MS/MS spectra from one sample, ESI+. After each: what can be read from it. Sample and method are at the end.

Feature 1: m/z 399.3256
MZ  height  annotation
67.0546  11  C5H7+
69.0703  13  C5H9+
81.0701  48  C6H9+
83.0858  13  C6H11+
93.0699  24  C7H9+
95.0855  71  C7H11+
97.1012  7  C7H13+
105.0700  23  C8H9+
107.0855  36  C8H11+
109.1011  34  C8H13+
119.0859  21  C9H11+
121.1011  30  C9H13+
123.1169  17  C9H15+
133.1014  24  C10H13+
135.1169  41  C10H15+
145.1013  14  C11H13+
147.1167  28  C11H15+
149.1328  45  C11H17+
159.1171  19  C12H15+
161.1324  56  C12H17+
163.1479  33  C12H19+
173.1332  5  C13H17+
175.1484  38  C13H19+
177.1637  13  C13H21+
185.1324  6
187.1480  6  C14H19+
189.1633  21  C14H21+
199.1476  5  C15H19+
201.1642  11  C15H21+ (loss of C12H22O2)
203.1800  19  C15H23+ (loss of C12H20O2)
215.1793  21  C16H23+ (loss of C11H20O2)
219.1751  6
289.2176  6
363.3039  7
381.3146  28  C27H41O+ (loss of H2O)
399.3268  100  precursor
Interpretation: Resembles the [M+H-H2O]+ spectrum of 24(S)-hydroxycholesterol (CC(C)C(O)CCC(C)C1CCC2C3CC=C4CC(O)CCC4(C)C3CCC12C, m/z 385.3465); the precursor differs by +O -H2. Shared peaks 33, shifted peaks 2. That gives C27H43O2+. Suggests CH2 oxidized to a carbonyl. Treat the relationship as a lead only. Retention 6.2 min.

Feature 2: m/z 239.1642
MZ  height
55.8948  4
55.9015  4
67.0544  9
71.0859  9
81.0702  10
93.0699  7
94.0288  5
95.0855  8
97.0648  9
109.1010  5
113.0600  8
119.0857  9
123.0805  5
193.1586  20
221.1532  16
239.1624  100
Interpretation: No annotation. Retention 6.1 min.

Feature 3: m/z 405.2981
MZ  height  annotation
81.0701  16  C6H9+
93.0701  5  C7H9+
95.0857  16  C7H11+
105.0698  5  C8H9+
107.0855  19  C8H11+
109.1014  12  C8H13+
119.0856  9  C9H11+
121.1012  14  C9H13+
131.0857  5  C10H11+
133.1014  15  C10H13+
135.1166  4  C10H15+
145.1012  60  C11H13+
147.1171  12  C11H15+
149.0965  23
149.1326  31  C11H17+
159.1172  15  C12H15+
161.1332  10  C12H17+
163.1485  5  C12H19+
171.1169  4  C13H15+
173.1330  12  C13H17+
185.1323  8  C14H17+
187.1486  5  C14H19+
199.1482  19  C15H19+
201.1639  14  C15H21+
213.1642  22  C16H21+ (loss of C9H20O4)
215.1794  20  C16H23+ (loss of C9H18O4)
227.1797  5  C17H23+ (loss of C8H18O4)
245.1542  9  C16H21O2+ (loss of C9H20O2)
309.2571  100  C23H33+ (loss of C2H8O4)
310.2616  10
319.2425  11  C24H31+ (loss of CH10O4)
337.2528  28  C24H33O+ (loss of CH8O3)
355.2632  65  C24H35O2+ (loss of CH6O2)
356.2668  5
369.2826  20
373.2737  22  C24H37O3+ (loss of CH4O)
Interpretation: Level 2: methyl (3alpha)-3-hydroxy-12-oxocholan-24-oate | C25H40O4 | [M+H]+ | COC(=O)CCC(C)C1CCC2C3CCC4CC(O)CCC4(C)C3CC(=O)C12C. Belongs to Lipids and lipid-like molecules / Steroids and steroid derivatives. Retention 6.4 min.

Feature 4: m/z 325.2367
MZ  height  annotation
55.0549  6  C4H7+
57.0704  8  C4H9+
67.0547  8  C5H7+
69.0702  24  C5H9+
71.0859  6  C5H11+
81.0699  5  C6H9+
83.0490  6  C5H7O+
93.0701  9  C7H9+
95.0856  12  C7H11+
97.1012  6  C7H13+
107.0860  6  C8H11+
109.1012  12  C8H13+
119.0850  6  C9H11+
121.0641  5  C8H9O+
121.1014  7  C9H13+
123.1173  6  C9H15+
133.1019  5  C10H13+ (loss of C9H20O4)
139.0755  8  C8H11O2+ (loss of C11H22O2)
209.1532  6  C13H21O2+ (loss of C6H12O2)
223.1705  6
239.1645  21  C14H23O3+ (loss of C5H10O)
279.2316  71  C18H31O2+ (loss of CH2O2)
295.8730  5
307.2262  100  C19H31O3+ (loss of H2O)
Interpretation: Ion C19H33O4+, likely [M+H]+ of C19H32O4; structure open. Confidence 0.98. Retention 6.0 min.

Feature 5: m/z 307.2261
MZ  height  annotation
55.0187  7  C3H3O+
55.0548  14  C4H7+
57.0704  14
67.0547  31  C5H7+
69.0702  14  C5H9+
71.0861  8
79.0546  9  C6H7+
81.0699  50  C6H9+
83.0857  33  C6H11+
91.0546  12  C7H7+
93.0699  16  C7H9+
95.0492  39  C6H7O+
95.0857  35  C7H11+
97.1014  8  C7H13+
109.0647  11  C7H9O+ (loss of C12H22O2)
117.0700  8  C9H9+ (loss of C10H22O3)
119.0857  27  C9H11+ (loss of C10H20O3)
121.0651  12  C8H9O+ (loss of C11H22O2)
121.1008  26  C9H13+ (loss of C10H18O3)
123.1161  12  C9H15+ (loss of C10H16O3)
131.0858  13  C10H11+ (loss of C9H20O3)
133.1012  16  C10H13+ (loss of C9H18O3)
135.1168  8  C10H15+ (loss of C9H16O3)
137.0968  10  C9H13O+ (loss of C10H18O2)
137.1324  8  C10H17+ (loss of C9H14O3)
147.1167  9  C11H15+ (loss of C8H16O3)
149.0966  13  C10H13O+ (loss of C9H18O2)
151.1120  39  C10H15O+ (loss of C9H16O2)
159.1167  8  C12H15+ (loss of C7H16O3)
161.1328  8  C12H17+ (loss of C7H14O3)
163.1118  13  C11H15O+ (loss of C8H16O2)
173.1322  8  C13H17+ (loss of C6H14O3)
175.1489  8
177.1269  8  C12H17O+ (loss of C7H14O2)
275.2007  37  C18H27O2+ (loss of CH4O)
307.2273  100  precursor
Interpretation: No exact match. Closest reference: FA 18:3;O2 ([M+H-H2O]+ 293.2111), shifted by +14.0157 (+CH2). (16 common, 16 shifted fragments) That gives C19H31O3+. Likely change: one more CH2 (methylated form or homolog). The link is tentative. Retention 6.3 min.

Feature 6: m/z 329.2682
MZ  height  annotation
55.0548  8  C4H7+
67.0546  48  C5H7+
69.0702  21  C5H9+
79.0545  15  C6H7+
81.0700  77  C6H9+
83.0857  21  C6H11+
85.0650  9  C5H9O+
93.0698  21  C7H9+
95.0855  100  C7H11+
97.0649  9  C6H9O+
97.1011  18  C7H13+
105.0700  15  C8H9+
107.0856  20  C8H11+
109.1012  60  C8H13+
119.0858  15  C9H11+
121.1011  40  C9H13+
123.1165  29  C9H15+
131.0857  10  C10H11+ (loss of C9H26O4)
133.1012  19  C10H13+ (loss of C9H24O4)
135.1167  21  C10H15+ (loss of C9H22O4)
137.1325  17  C10H17+ (loss of C9H20O4)
145.1011  11  C11H13+ (loss of C8H24O4)
147.1170  15  C11H15+ (loss of C8H22O4)
149.1326  14  C11H17+ (loss of C8H20O4)
151.1119  4  C10H15O+ (loss of C9H22O3)
159.1172  11  C12H15+ (loss of C7H22O4)
161.1320  21  C12H17+ (loss of C7H20O4)
163.1487  12  C12H19+ (loss of C7H18O4)
165.1274  12  C11H17O+ (loss of C8H20O3)
173.1327  10  C13H17+ (loss of C6H20O4)
175.1490  9  C13H19+ (loss of C6H18O4)
243.2120  19
261.2206  45  C18H29O+ (loss of CH8O3)
279.2315  95  C18H31O2+ (loss of CH6O2)
280.2355  8
297.2435  8  C18H33O3+ (loss of CH4O)
Interpretation: Ion C19H37O4+, likely [M+H]+ of C19H36O4; structure open. Confidence 0.87. Retention 6.2 min.

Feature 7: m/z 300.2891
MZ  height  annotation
55.0550  8  C4H7+
56.0639  7
57.0704  13  C4H9+
62.0606  30  C2H8NO+
63.9123  6
69.0703  28  C5H9+
69.9041  8
71.0860  13  C5H11+
79.9459  6
81.0702  29  C6H9+
93.0701  9  C7H9+
95.0858  17  C7H11+
109.1016  10  C8H13+ (loss of C10H25NO2)
119.0861  6  C9H11+ (loss of C9H27NO2)
131.8238  7
135.1173  9  C10H15+ (loss of C8H23NO2)
184.8387  7
185.7908  6
252.2688  14  C17H34N+ (loss of CH4O2)
264.2675  10  C18H34N+ (loss of 2 H2O)
282.2789  100  C18H36NO+ (loss of H2O)
Interpretation: Ion C18H38NO2+, likely [M+H]+ of C18H37NO2; structure open. Confidence 0.94. Retention 6.0 min.

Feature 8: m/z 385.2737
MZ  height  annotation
55.0550  23  C4H7+
57.0342  26  C3H5O+
67.0545  100  C5H7+
69.0705  22  C5H9+
79.0544  78  C6H7+
81.0700  72  C6H9+
83.0857  6  C6H11+
85.0288  30  C4H5O2+
91.0543  93  C7H7+
93.0700  81  C7H9+
95.0855  63  C7H11+
105.0699  63  C8H9+
107.0856  38  C8H11+
109.1015  26  C8H13+
117.0706  27  C9H9+
119.0855  63  C9H11+
121.1016  21  C9H13+
129.0703  12  C10H9+
131.0857  42  C10H11+
133.1016  29  C10H13+
135.1173  8  C10H15+
141.0707  6  C11H9+
143.0865  8  C11H11+
145.1008  40  C11H13+
147.1173  10  C11H15+
149.1329  6  C11H17+
157.1020  8  C12H13+
159.1179  13
161.1329  8  C12H17+
171.1169  8  C13H15+
173.1328  9  C13H17+
213.1649  7
215.1788  6  C16H23+ (loss of C9H14O3)
246.0940  5
293.2271  10  C22H29+ (loss of C3H8O3)
385.2749  72  precursor
Interpretation: Composition C25H37O3+; not identified further. Confidence 0.99. Retention 6.1 min.

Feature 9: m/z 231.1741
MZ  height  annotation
81.0701  21  C6H9+ (loss of C10H14O)
93.0699  14  C7H9+ (loss of C9H14O)
95.0855  12  C7H11+ (loss of C9H12O)
97.0650  22  C6H9O+ (loss of C10H14)
105.0701  12  C8H9+ (loss of C8H14O)
107.0853  26  C8H11+ (loss of C8H12O)
109.1014  10  C8H13+ (loss of C8H10O)
119.0857  38  C9H11+ (loss of C7H12O)
121.1014  10  C9H13+ (loss of C7H10O)
123.1167  6  C9H15+ (loss of C7H8O)
131.0853  25  C10H11+ (loss of C6H12O)
133.1008  13  C10H13+ (loss of C6H10O)
135.1168  8  C10H15+ (loss of C6H8O)
142.0782  8  C11H10+•
143.0854  11  C11H11+ (loss of C5H12O)
145.1013  20  C11H13+ (loss of C5H10O)
147.1166  30  C11H15+ (loss of C5H8O)
156.0921  5
157.1013  39  C12H13+ (loss of C4H10O)
159.1169  23  C12H15+ (loss of C4H8O)
161.1321  9  C12H17+ (loss of C4H6O)
171.1173  43  C13H15+ (loss of C3H8O)
173.1328  14  C13H17+ (loss of C3H6O)
185.1323  57  C14H17+ (loss of C2H6O)
186.1367  8
187.1481  25  C14H19+ (loss of C2H4O)
201.1639  9  C15H21+ (loss of CH2O)
203.1794  7  C15H23+ (loss of CO)
213.1637  41  C16H21+ (loss of H2O)
231.1741  100  precursor
Interpretation: Composition C16H23O+; not identified further. Confidence 1.00. Retention 6.4 min.

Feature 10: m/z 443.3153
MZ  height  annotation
69.0703  12  C5H9+
81.0701  36  C6H9+
83.0857  22  C6H11+
93.0700  23  C7H9+
95.0855  57  C7H11+
98.9843  7
105.0700  12  C8H9+
107.0854  38  C8H11+
109.1013  28  C8H13+
119.0858  24  C9H11+
121.1012  33  C9H13+
123.1170  21  C9H15+
133.1011  29  C10H13+
135.1168  30  C10H15+
145.1009  19  C11H13+
147.1172  28  C11H15+
149.0963  100  C10H13O+
149.1328  29  C11H17+
150.0999  8
159.1168  43  C12H15+
161.1328  29  C12H17+
163.1479  29  C12H19+
171.1177  8  C13H15+
173.1326  26  C13H17+
175.1117  9  C12H15O+
175.1483  32  C13H19+
179.1434  10  C12H19O+
185.1325  29  C14H17+
187.1480  24  C14H19+
189.1272  7  C13H17O+
189.1640  10  C14H21+
197.1325  8  C15H17+
201.1635  9  C15H21+
379.3015  8
397.3083  10
425.3418  26
Interpretation: Composition C28H43O4+; not identified further. Confidence 1.00. Retention 5.9 min.

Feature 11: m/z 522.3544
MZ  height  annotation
60.0812  7  C3H10N+
81.0698  2
86.0965  19  C5H12N+
104.1070  80  C5H14NO+
124.9999  7  C2H6O4P+
148.0042  5
184.0733  100  C5H15NO4P+
480.3160  3
481.3280  2
504.3448  5  C26H51NO6P+ (loss of H2O)
522.3543  12  precursor
Interpretation: [M+H]+ of LPC 18:1, C26H52NO7P (rule-based lipid annotation). Retention 6.4 min.

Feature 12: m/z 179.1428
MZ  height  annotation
55.0183  4  C3H3O+ (loss of C9H16)
55.0547  15  C4H7+ (loss of C8H12O)
56.9652  17
67.0545  58  C5H7+ (loss of C7H12O)
69.0702  12  C5H9+ (loss of C7H10O)
79.0544  45  C6H7+ (loss of C6H12O)
81.0336  13  C5H5O+ (loss of C7H14)
81.0700  71  C6H9+ (loss of C6H10O)
83.0492  26  C5H7O+ (loss of C7H12)
83.0856  17  C6H11+ (loss of C6H8O)
85.0648  3  C5H9O+ (loss of C7H10)
91.0542  35  C7H7+ (loss of C5H12O)
93.0699  37  C7H9+ (loss of C5H10O)
95.0492  9  C6H7O+ (loss of C6H12)
95.0855  68  C7H11+ (loss of C5H8O)
96.0889  3
97.0648  33  C6H9O+ (loss of C6H10)
97.1012  4  C7H13+ (loss of C5H6O)
97.9913  7
99.0804  3  C6H11O+ (loss of C6H8)
105.0698  21  C8H9+ (loss of C4H10O)
107.0855  12  C8H11+ (loss of C4H8O)
109.0648  7  C7H9O+ (loss of C5H10)
109.1011  12  C8H13+ (loss of C4H6O)
111.0804  9  C7H11O+ (loss of C5H8)
113.0960  11  C7H13O+ (loss of C5H6)
113.9638  4
116.0016  4
119.0855  38  C9H11+ (loss of C3H8O)
121.1011  8  C9H13+ (loss of C3H6O)
123.0803  3  C8H11O+ (loss of C4H8)
133.1011  28  C10H13+ (loss of C2H6O)
135.1167  10  C10H15+ (loss of C2H4O)
137.0963  3  C9H13O+ (loss of C3H6)
161.1324  28  C12H17+ (loss of H2O)
179.1429  100  precursor
Interpretation: Composition C12H19O+; not identified further. Confidence 0.99. Retention 6.5 min.

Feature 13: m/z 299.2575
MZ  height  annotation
55.0547  40  C4H7+
57.0704  24  C4H9+
67.0547  34  C5H7+
69.0702  86  C5H9+
71.0859  13  C5H11+
79.0545  8  C6H7+
81.0699  72  C6H9+
83.0857  86  C6H11+
91.0542  13  C7H7+
93.0701  32  C7H9+
95.0855  79  C7H11+
96.0890  6
97.0649  13  C6H9O+
97.1012  100  C7H13+
105.0701  9  C8H9+ (loss of C10H26O3)
107.0858  22  C8H11+ (loss of C10H24O3)
109.1014  38  C8H13+ (loss of C10H22O3)
111.0803  11  C7H11O+ (loss of C11H24O2)
111.1170  31  C8H15+ (loss of C10H20O3)
119.0855  9  C9H11+ (loss of C9H24O3)
121.1012  36  C9H13+ (loss of C9H22O3)
123.1170  12  C9H15+ (loss of C9H20O3)
133.1012  11  C10H13+ (loss of C8H22O3)
135.1170  41  C10H15+ (loss of C8H20O3)
139.1116  10  C9H15O+ (loss of C9H20O2)
147.1172  24  C11H15+ (loss of C7H20O3)
149.1329  32  C11H17+ (loss of C7H18O3)
161.1324  26  C12H17+ (loss of C6H18O3)
163.1483  23  C12H19+ (loss of C6H16O3)
165.1266  7
175.1486  10
181.1595  7  C12H21O+ (loss of C6H14O2)
233.1302  6
245.2273  30  C18H29+ (loss of 3 H2O)
263.2360  46  C18H31O+ (loss of 2 H2O)
281.2490  10
Interpretation: Composition C18H35O3+; not identified further. Confidence 1.00. Retention 6.4 min.

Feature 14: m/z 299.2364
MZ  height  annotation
57.0705  6  C4H9+
62.0604  28
69.0703  7  C5H9+
76.0396  18
81.0701  28  C6H9+
83.0858  10  C6H11+
86.0602  21
93.0701  6  C7H9+
95.0856  26  C7H11+
97.1014  7  C7H13+
105.0702  6  C8H9+ (loss of C13H22O)
107.0856  12  C8H11+ (loss of C13H20O)
109.1013  26  C8H13+ (loss of C13H18O)
121.1011  20  C9H13+ (loss of C12H18O)
125.8296  5
131.0859  7  C10H11+ (loss of C11H20O)
133.1010  7  C10H13+ (loss of C11H18O)
135.1168  10  C10H15+ (loss of C11H16O)
145.1015  18  C11H13+ (loss of C10H18O)
147.1172  8  C11H15+ (loss of C10H16O)
149.0962  6  C10H13O+ (loss of C11H18)
149.1324  9  C11H17+ (loss of C10H14O)
159.1165  7  C12H15+ (loss of C9H16O)
161.1325  10  C12H17+ (loss of C9H14O)
163.1483  7  C12H19+ (loss of C9H12O)
171.1174  7  C13H15+ (loss of C8H16O)
173.1329  10  C13H17+ (loss of C8H14O)
177.1633  7  C13H21+ (loss of C8H10O)
187.1478  10  C14H19+ (loss of C7H12O)
199.1490  6  C15H19+ (loss of C6H12O)
201.1629  5  C15H21+ (loss of C6H10O)
253.1946  6  C19H25+ (loss of C2H6O)
281.2255  71  C21H29+ (loss of H2O)
282.2428  47
282.2791  64
299.2369  100  precursor
Interpretation: Composition C21H31O+; not identified further. Confidence 0.98. Retention 6.2 min.

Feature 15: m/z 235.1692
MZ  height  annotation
51.0415  1
55.0546  1
57.0704  15  C4H9+ (loss of C11H14O2)
67.0546  3  C5H7+ (loss of C10H16O2)
69.0703  1  C5H9+ (loss of C10H14O2)
74.0581  1
79.0544  1  C6H7+ (loss of C9H16O2)
81.0702  5  C6H9+ (loss of C9H14O2)
82.9945  1
83.0861  1  C6H11+ (loss of C9H12O2)
91.0540  1  C7H7+ (loss of C8H16O2)
93.0700  4  C7H9+ (loss of C8H14O2)
95.0855  6  C7H11+ (loss of C8H12O2)
105.0701  1  C8H9+ (loss of C7H14O2)
107.0857  4  C8H11+ (loss of C7H12O2)
109.1010  3  C8H13+ (loss of C7H10O2)
111.0800  1
119.0856  3  C9H11+ (loss of C6H12O2)
121.1010  4  C9H13+ (loss of C6H10O2)
123.0439  1  C7H7O2+ (loss of C8H16)
133.1012  3  C10H13+ (loss of C5H10O2)
135.1168  2  C10H15+ (loss of C5H8O2)
147.1168  3  C11H15+ (loss of C4H8O2)
161.0961  1
161.1324  3  C12H17+ (loss of C3H6O2)
167.8879  1
171.1170  4  C13H15+ (loss of C2H8O2)
175.1483  1  C13H19+ (loss of C2H4O2)
179.1067  18  C11H15O2+ (loss of C4H8)
188.1520  1
189.1279  3  C13H17O+ (loss of C2H6O)
189.1635  5  C14H21+ (loss of CH2O2)
217.1596  1  C15H21O+ (loss of H2O)
217.1955  1
235.1694  100  precursor
Interpretation: Composition C15H23O2+; not identified further. Confidence 1.00. Retention 6.3 min.

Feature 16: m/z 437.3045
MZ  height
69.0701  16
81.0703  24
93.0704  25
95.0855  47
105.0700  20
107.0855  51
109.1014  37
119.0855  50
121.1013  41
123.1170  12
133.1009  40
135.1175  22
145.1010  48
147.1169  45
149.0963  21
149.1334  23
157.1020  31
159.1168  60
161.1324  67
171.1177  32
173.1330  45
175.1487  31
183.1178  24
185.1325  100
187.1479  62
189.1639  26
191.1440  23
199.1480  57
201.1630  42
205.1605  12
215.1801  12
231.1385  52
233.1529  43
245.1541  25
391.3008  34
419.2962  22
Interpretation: Unknown. Retention 6.5 min.

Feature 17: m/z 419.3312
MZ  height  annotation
69.0703  13  C5H9+
81.0702  20  C6H9+
93.0700  15  C7H9+
95.0855  46  C7H11+
105.0701  18  C8H9+
107.0854  26  C8H11+
109.1013  22  C8H13+
119.0855  25  C9H11+
121.1011  23  C9H13+
123.1173  6  C9H15+
131.0856  15  C10H11+
133.1009  33  C10H13+
135.1167  13  C10H15+
145.1010  26  C11H13+
147.1171  17  C11H15+
149.1329  6  C11H17+
157.1017  16  C12H13+
159.1169  37  C12H15+
161.1325  17  C12H17+
171.1171  16  C13H15+
173.1325  29  C13H17+
175.1484  24  C13H19+
183.1173  7  C14H15+
185.1319  13  C14H17+
187.1484  14  C14H19+
189.1638  18  C14H21+
197.1333  14  C15H17+
199.1487  22  C15H19+
201.1641  21  C15H21+
203.1803  16  C15H23+
213.1643  15  C16H21+
215.1795  8  C16H23+
227.1800  7  C17H23+ (loss of C13H20O)
229.1587  6  C16H21O+ (loss of C14H22)
229.1955  8  C17H25+ (loss of C13H18O)
419.3300  100  precursor
Interpretation: Tentative composition C30H43O+. Confidence 0.76. Retention 6.1 min.

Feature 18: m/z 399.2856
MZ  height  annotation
54.9551  2
69.0701  4  C5H9+
81.0702  7  C6H9+
82.0744  3
93.0699  5  C7H9+
95.0858  14  C7H11+
97.1012  4
105.0698  5  C8H9+
107.0857  6  C8H11+
109.1014  13  C8H13+
116.0342  20  C4H6NO3+
119.0854  7  C9H11+
121.1013  6  C9H13+
123.1169  3
127.8750  3
133.1012  5  C10H13+
135.1167  6  C10H15+
145.0608  100  C5H9N2O3+
147.1166  4  C11H15+
149.1328  5  C11H17+
159.1180  4
161.1324  6  C12H17+
163.1480  4
201.1645  5  C15H21+ (loss of C6H18N2O5)
215.1797  5  C16H23+ (loss of C5H16N2O5)
265.8971  3
320.1469  3
381.2766  4
399.2855  3  precursor
Interpretation: Composition C21H39N2O5+; not identified further. Likely class: Carboxylic acids and derivatives. Confidence 0.92. Retention 6.1 min.

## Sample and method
Organism: Mus musculus
Acquired on: Q Exactive
Method: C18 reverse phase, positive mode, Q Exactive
Treatment: BBS (control)
Sleep: ad libitum
Strain: C57BL/6N
Extract: methanol-water (1:1)
Material: stool
Time: pre sleep deprivation
Latitude and longitude as deposited: 42.06 N, 87.67 W
Study: ONR Primary - Stool
MassIVE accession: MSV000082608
